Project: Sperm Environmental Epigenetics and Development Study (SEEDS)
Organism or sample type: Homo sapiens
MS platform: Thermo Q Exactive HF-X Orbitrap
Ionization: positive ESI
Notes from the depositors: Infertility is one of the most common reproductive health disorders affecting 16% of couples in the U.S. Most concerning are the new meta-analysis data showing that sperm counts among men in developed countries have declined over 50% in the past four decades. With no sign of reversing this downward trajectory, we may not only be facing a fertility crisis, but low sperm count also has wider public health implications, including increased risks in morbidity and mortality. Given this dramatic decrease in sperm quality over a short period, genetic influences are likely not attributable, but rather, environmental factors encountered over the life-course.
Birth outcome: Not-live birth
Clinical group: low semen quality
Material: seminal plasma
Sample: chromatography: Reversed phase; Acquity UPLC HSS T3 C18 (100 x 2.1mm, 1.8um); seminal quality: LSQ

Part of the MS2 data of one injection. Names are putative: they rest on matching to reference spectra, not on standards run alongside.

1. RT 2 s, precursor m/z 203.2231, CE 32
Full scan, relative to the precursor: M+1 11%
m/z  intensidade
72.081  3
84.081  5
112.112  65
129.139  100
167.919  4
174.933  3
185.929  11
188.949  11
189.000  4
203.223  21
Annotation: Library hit: Spermine; C10H26N4; [M+H]+; C(CCNCCCN)CNCCCN.
Peaks: 203.223 = C10H27N4+ precursor; 129.139 = C7H17N2+ (*CCCCNCCCN); 84.081 = C5H10N+; 72.081 = C4H10N+

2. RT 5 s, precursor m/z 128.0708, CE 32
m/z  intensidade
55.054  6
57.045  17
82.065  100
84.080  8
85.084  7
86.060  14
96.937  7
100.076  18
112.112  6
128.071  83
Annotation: Ion formula C6H10NO2+; adduct and structure open. Class: Carboxylic acids and derivatives.
Peaks: 128.071 = C6H10NO2+ precursor; 100.076 = C5H10NO+ (CO lost); 86.060 = C4H8NO+ (C2H2O lost); 84.080 = C5H10N+ (CO2 lost); 82.065 = C5H8N+ (CH2O2 lost); 55.054 = C4H7+ (C2H3NO2 lost)
Candidates, with the chance of each: 2,3,4,5-tetrahydropyridine-2-carboxylic acid, O=C(O)C1CCCC=N1 as [M+H]+ 12%; O=C(O)C1CCC(O)CN1 as [M+H-H2O]+ 6%; Allysine, NC(CCCC=O)C(=O)O as [M+H-H2O]+ 4%; none of these 78%

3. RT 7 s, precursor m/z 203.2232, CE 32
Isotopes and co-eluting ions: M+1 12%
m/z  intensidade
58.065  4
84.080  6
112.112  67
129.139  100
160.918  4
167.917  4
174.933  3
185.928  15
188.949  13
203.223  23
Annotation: C10H26N4, seen as [M+H]+. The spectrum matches Spermine, NCCCNCCCCNCCCN (MSI level 2).
Peaks: 203.223 = C10H27N4+ precursor; 129.139 = C7H17N2+ (*CCCCNCCCN); 84.080 = C5H10N+; 58.065 = C3H8N+

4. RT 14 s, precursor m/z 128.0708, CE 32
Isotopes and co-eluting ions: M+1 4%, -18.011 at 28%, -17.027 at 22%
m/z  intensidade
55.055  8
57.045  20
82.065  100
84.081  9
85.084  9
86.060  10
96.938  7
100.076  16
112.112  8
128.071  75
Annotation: Ion formula C6H10NO2+; adduct and structure open. Class: Carboxylic acids and derivatives.
Peaks: 128.071 = C6H10NO2+ precursor; 100.076 = C5H10NO+ (CO lost); 86.060 = C4H8NO+ (C2H2O lost); 84.081 = C5H10N+ (CO2 lost); 82.065 = C5H8N+ (CH2O2 lost); 55.055 = C4H7+ (C2H3NO2 lost)
Candidates, with the chance of each: 2,3,4,5-tetrahydropyridine-2-carboxylic acid, O=C(O)C1CCCC=N1 as [M+H]+ 12%; O=C(O)C1CCC(O)CN1 as [M+H-H2O]+ 6%; Allysine, NC(CCCC=O)C(=O)O as [M+H-H2O]+ 4%; none of these 78%

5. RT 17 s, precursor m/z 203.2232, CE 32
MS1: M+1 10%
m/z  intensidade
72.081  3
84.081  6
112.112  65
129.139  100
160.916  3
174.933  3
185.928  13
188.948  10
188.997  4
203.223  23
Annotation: [M+H]+ of Spermine (C10H26N4); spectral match. NCCCNCCCCNCCCN. Class: Organic nitrogen compounds > Organonitrogen compounds.
Peaks: 203.223 = C10H27N4+ precursor; 129.139 = C7H17N2+ (*CCCCNCCCN); 84.081 = C5H10N+; 72.081 = C4H10N+

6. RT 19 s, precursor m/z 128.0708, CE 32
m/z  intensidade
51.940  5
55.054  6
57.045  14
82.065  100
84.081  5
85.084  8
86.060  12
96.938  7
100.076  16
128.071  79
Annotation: Ion formula C6H10NO2+; adduct and structure open. Class: Carboxylic acids and derivatives.
Peaks: 128.071 = C6H10NO2+ precursor; 100.076 = C5H10NO+ (CO lost); 86.060 = C4H8NO+ (C2H2O lost); 84.081 = C5H10N+ (CO2 lost); 82.065 = C5H8N+ (CH2O2 lost); 55.054 = C4H7+ (C2H3NO2 lost)
Candidates, with the chance of each: 2,3,4,5-tetrahydropyridine-2-carboxylic acid, O=C(O)C1CCCC=N1 as [M+H]+ 12%; O=C(O)C1CCC(O)CN1 as [M+H-H2O]+ 6%; Allysine, NC(CCCC=O)C(=O)O as [M+H-H2O]+ 4%; none of these 78%

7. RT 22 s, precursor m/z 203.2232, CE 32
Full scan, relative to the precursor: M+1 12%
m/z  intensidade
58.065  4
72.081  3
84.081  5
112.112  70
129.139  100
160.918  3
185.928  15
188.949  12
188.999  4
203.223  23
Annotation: Neutral formula C10H26N4 ([M+H]+); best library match Spermine, SMILES NCCCNCCCCNCCCN. Belongs to Organic nitrogen compounds / Organonitrogen compounds.
Peaks: 203.223 = C10H27N4+ precursor; 129.139 = C7H17N2+ (*CCCCNCCCN); 84.081 = C5H10N+; 72.081 = C4H10N+; 58.065 = C3H8N+

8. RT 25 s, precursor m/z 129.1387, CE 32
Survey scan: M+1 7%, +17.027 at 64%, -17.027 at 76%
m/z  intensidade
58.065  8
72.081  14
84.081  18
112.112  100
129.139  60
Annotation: Ion formula C7H17N2+; adduct and structure open. May be an in-source fragment.
Peaks: 129.139 = C7H17N2+ precursor; 112.112 = C7H14N+ (NH3 lost); 84.081 = C5H10N+ (C2H7N lost); 72.081 = C4H10N+ (C3H7N lost); 58.065 = C3H8N+ (C4H9N lost)

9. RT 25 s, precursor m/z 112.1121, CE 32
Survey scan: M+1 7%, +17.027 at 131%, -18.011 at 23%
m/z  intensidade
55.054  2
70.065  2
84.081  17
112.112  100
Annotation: Ion formula C7H14N+; adduct and structure open. May be an in-source fragment.
Peaks: 112.112 = C7H14N+ precursor; 84.081 = C5H10N+ (C2H4 lost); 70.065 = C4H8N+ (C3H6 lost); 55.054 = C4H7+ (C3H7N lost)

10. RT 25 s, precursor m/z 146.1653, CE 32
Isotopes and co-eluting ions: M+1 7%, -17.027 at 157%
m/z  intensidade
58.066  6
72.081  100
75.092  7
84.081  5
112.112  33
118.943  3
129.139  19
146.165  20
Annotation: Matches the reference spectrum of spermidine. Formula C7H19N3, ion [M+H]+, structure NCCCCNCCCN.
Peaks: 146.165 = C7H20N3+ precursor; 129.139 = C7H17N2+ (NH3 lost); 75.092 = C3H11N2+ (C4H9N lost); 72.081 = C4H10N+ (*CCCCN); 58.066 = C3H8N+ (C4H12N2 lost)

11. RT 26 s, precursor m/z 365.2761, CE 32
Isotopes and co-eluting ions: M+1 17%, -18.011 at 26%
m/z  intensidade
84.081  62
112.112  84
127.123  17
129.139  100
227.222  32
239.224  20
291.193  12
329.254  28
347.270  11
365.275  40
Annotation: Likely formula C16H36N4O5 ([M+H]+, ion C16H37N4O5+). Class: Organooxygen compounds.
Peaks: 365.275 = C16H37N4O5+ precursor; 329.254 = C16H33N4O3+ (2 H2O lost); 291.193 = C13H27N2O5+ (C3H10N2 lost); 239.224 = C13H27N4+; 227.222 = C12H27N4+; 129.139 = C7H17N2+; 127.123 = C7H15N2+; 112.112 = C7H14N+; 84.081 = C5H10N+

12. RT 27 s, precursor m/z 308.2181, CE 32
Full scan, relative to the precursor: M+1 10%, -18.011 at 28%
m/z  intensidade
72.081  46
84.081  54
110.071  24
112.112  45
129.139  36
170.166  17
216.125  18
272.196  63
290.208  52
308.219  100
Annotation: Likely formula C13H29N3O5 ([M+H]+, ion C13H30N3O5+). Class: Organooxygen compounds.
Peaks: 308.219 = C13H30N3O5+ precursor; 290.208 = C13H28N3O4+ (H2O lost); 272.196 = C13H26N3O3+ (2 H2O lost); 170.166 = C9H20N3+; 129.139 = C7H17N2+; 112.112 = C7H14N+; 110.071 = C5H8N3+; 84.081 = C5H10N+; 72.081 = C4H10N+

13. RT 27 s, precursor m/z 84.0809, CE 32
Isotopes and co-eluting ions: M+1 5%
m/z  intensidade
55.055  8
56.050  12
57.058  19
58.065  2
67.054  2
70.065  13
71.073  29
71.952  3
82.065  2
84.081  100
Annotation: Ion formula C5H10N+; adduct and structure open. May be an in-source fragment.
Peaks: 84.081 = C5H10N+ precursor; 70.065 = C4H8N+ (CH2 lost); 67.054 = C5H7+ (NH3 lost); 58.065 = C3H8N+ (C2H2 lost); 56.050 = C3H6N+ (C2H4 lost); 55.055 = C4H7+ (CH3N lost)

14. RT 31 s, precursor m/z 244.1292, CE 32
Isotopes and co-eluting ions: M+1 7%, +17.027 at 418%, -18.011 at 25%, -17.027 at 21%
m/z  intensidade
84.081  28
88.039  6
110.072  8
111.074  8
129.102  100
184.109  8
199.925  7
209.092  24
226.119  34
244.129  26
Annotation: Ion formula C10H18N3O4+; adduct and structure open.
Peaks: 244.129 = C10H18N3O4+ precursor; 226.119 = C10H16N3O3+ (H2O lost); 209.092 = C10H13N2O3+ (H2O + NH3 lost); 184.109 = C8H14N3O2+ (C2H4O2 lost); 129.102 = C6H13N2O+; 110.072 = C5H8N3+; 88.039 = C3H6NO2+; 84.081 = C5H10N+

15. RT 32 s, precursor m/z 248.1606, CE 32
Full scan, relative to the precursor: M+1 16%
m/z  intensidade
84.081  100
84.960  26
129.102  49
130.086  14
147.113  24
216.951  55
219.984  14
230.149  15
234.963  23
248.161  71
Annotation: Likely formula C10H21N3O4 ([M+H]+, ion C10H22N3O4+). Class: Carboxylic acids and derivatives.
Peaks: 248.161 = C10H22N3O4+ precursor; 230.149 = C10H20N3O3+ (H2O lost); 147.113 = C6H15N2O2+; 130.086 = C6H12NO2+; 129.102 = C6H13N2O+; 84.081 = C5H10N+

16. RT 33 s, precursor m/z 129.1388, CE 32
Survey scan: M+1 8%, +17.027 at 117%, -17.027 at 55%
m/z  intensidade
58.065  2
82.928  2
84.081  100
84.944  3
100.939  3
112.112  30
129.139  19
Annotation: Ion formula C7H17N2+; adduct and structure open. Class: Organonitrogen compounds. May be an in-source fragment.
Peaks: 129.139 = C7H17N2+ precursor; 112.112 = C7H14N+ (NH3 lost); 84.081 = C5H10N+ (C2H7N lost)

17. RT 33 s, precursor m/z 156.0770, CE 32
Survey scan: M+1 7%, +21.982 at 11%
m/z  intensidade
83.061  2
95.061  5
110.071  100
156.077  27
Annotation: Ion formula C6H10N3O2+; adduct and structure open. Class: Carboxylic acids and derivatives. May be an in-source fragment.
Peaks: 156.077 = C6H10N3O2+ precursor; 110.071 = C5H8N3+ (CH2O2 lost); 95.061 = C5H7N2+ (CH3NO2 lost)

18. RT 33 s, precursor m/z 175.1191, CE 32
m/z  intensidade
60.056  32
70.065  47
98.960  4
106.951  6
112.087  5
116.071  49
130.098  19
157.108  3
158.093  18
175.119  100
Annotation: C6H14N4O2, seen as [M+H]+. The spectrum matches Arginine, N=C(N)NCCCC(N)C(=O)O (MSI level 2). Compound class: Organic acids and derivatives / Carboxylic acids and derivatives.
Peaks: 175.119 = C6H15N4O2+ precursor; 158.093 = C6H12N3O2+ (NH3 lost); 157.108 = C6H13N4O+ (H2O lost); 130.098 = C5H12N3O+ (CH3NO lost); 116.071 = C5H10NO2+ (*CCCC(N)C(=O)O); 112.087 = C5H10N3+ (CH5NO2 lost); 70.065 = C4H8N+

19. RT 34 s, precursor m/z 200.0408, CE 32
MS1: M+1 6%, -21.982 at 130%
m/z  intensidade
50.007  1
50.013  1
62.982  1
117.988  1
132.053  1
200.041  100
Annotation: Unknown.

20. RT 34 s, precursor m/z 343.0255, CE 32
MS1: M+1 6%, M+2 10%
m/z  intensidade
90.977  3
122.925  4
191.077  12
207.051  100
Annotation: Unassigned.

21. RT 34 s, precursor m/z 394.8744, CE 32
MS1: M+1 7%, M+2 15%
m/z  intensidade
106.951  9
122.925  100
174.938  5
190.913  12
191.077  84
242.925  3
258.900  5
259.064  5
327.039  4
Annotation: Unknown.

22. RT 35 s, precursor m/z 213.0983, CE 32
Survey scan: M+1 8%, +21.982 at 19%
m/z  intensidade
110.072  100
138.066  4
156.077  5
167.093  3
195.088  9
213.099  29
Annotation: Ion formula C8H13N4O3+; adduct and structure open. Class: Carboxylic acids and derivatives.
Peaks: 213.099 = C8H13N4O3+ precursor; 195.088 = C8H11N4O2+ (H2O lost); 156.077 = C6H10N3O2+ (C2H3NO lost); 138.066 = C6H8N3O+ (C2H5NO2 lost); 110.072 = C5H8N3+

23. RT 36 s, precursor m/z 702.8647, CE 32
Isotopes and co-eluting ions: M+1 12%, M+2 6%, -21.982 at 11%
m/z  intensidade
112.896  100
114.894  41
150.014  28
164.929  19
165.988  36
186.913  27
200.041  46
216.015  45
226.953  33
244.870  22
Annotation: Unassigned.

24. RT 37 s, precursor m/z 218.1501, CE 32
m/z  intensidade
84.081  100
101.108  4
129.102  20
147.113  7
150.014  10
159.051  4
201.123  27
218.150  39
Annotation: Ion formula C9H20N3O3+; adduct and structure open.
Peaks: 218.150 = C9H20N3O3+ precursor; 201.123 = C9H17N2O3+ (NH3 lost); 147.113 = C6H15N2O2+ (C3H5NO lost); 129.102 = C6H13N2O+ (C3H7NO2 lost); 84.081 = C5H10N+

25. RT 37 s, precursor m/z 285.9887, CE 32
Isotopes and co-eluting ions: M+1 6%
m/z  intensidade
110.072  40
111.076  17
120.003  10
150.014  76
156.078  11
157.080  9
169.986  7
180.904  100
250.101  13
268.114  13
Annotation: No annotation.

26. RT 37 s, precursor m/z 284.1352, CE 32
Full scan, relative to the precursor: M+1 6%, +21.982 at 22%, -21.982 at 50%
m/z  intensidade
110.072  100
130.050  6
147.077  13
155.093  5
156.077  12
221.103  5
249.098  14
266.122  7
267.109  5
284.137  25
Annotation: Likely formula C11H17N5O4 ([M+H]+, ion C11H18N5O4+). Class: Carboxylic acids and derivatives.
Peaks: 284.137 = C11H18N5O4+ precursor; 267.109 = C11H15N4O4+ (NH3 lost); 249.098 = C11H13N4O3+ (H2O + NH3 lost); 221.103 = C10H13N4O2+ (CH5NO2 lost); 156.077 = C6H10N3O2+; 155.093 = C6H11N4O+; 147.077 = C5H11N2O3+; 130.050 = C5H8NO3+; 110.072 = C5H8N3+
Candidates for C11H17N5O4 [M+H]+, with the chance of each: Histidylglutamine, NC(=O)CCC(NC(=O)C(N)Cc1c[nH]cn1)C(=O)O 45%; none of these 55%

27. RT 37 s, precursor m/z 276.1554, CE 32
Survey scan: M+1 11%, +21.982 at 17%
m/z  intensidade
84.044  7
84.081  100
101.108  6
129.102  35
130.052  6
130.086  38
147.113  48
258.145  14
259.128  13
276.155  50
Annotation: Ion formula C11H22N3O5+; adduct and structure open. Class: Carboxylic acids and derivatives.
Peaks: 276.155 = C11H22N3O5+ precursor; 259.128 = C11H19N2O5+ (NH3 lost); 258.145 = C11H20N3O4+ (H2O lost); 147.113 = C6H15N2O2+; 130.086 = C6H12NO2+; 129.102 = C6H13N2O+; 101.108 = C5H13N2+; 84.081 = C5H10N+; 84.044 = C4H6NO+

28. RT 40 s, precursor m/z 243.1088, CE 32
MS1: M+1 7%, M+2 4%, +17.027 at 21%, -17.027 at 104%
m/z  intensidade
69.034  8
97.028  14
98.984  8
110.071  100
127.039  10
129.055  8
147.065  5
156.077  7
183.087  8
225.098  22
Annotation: Ion formula C9H15N4O4+; adduct and structure open. Class: Carboxylic acids and derivatives.
Peaks: 225.098 = C9H13N4O3+ (H2O lost); 156.077 = C6H10N3O2+ (C3H5NO2 lost); 147.065 = C6H11O4+ (C3H4N4 lost); 129.055 = C6H9O3+; 127.039 = C6H7O3+; 110.071 = C5H8N3+; 97.028 = C5H5O2+; 69.034 = C4H5O+

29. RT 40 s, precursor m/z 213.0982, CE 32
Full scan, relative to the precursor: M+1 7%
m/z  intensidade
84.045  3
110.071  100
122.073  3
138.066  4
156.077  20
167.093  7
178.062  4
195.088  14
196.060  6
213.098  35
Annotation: Ion formula C8H13N4O3+; adduct and structure open. Class: Carboxylic acids and derivatives.
Peaks: 213.098 = C8H13N4O3+ precursor; 195.088 = C8H11N4O2+ (H2O lost); 167.093 = C7H11N4O+ (CH2O2 lost); 156.077 = C6H10N3O2+ (C2H3NO lost); 138.066 = C6H8N3O+ (C2H5NO2 lost); 110.071 = C5H8N3+

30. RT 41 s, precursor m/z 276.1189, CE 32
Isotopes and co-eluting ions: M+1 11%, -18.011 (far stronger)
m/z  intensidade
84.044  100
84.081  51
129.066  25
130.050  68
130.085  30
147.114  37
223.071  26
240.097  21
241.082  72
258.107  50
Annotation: Ion formula C10H18N3O6+; adduct and structure open. Class: Carboxylic acids and derivatives.
Peaks: 241.082 = C10H13N2O5+ (H2O + NH3 lost); 240.097 = C10H14N3O4+ (2 H2O lost); 223.071 = C10H11N2O4+ (2 H2O + NH3 lost); 147.114 = C6H15N2O2+; 130.085 = C6H12NO2+; 130.050 = C5H8NO3+; 129.066 = C5H9N2O2+; 84.081 = C5H10N+; 84.044 = C4H6NO+
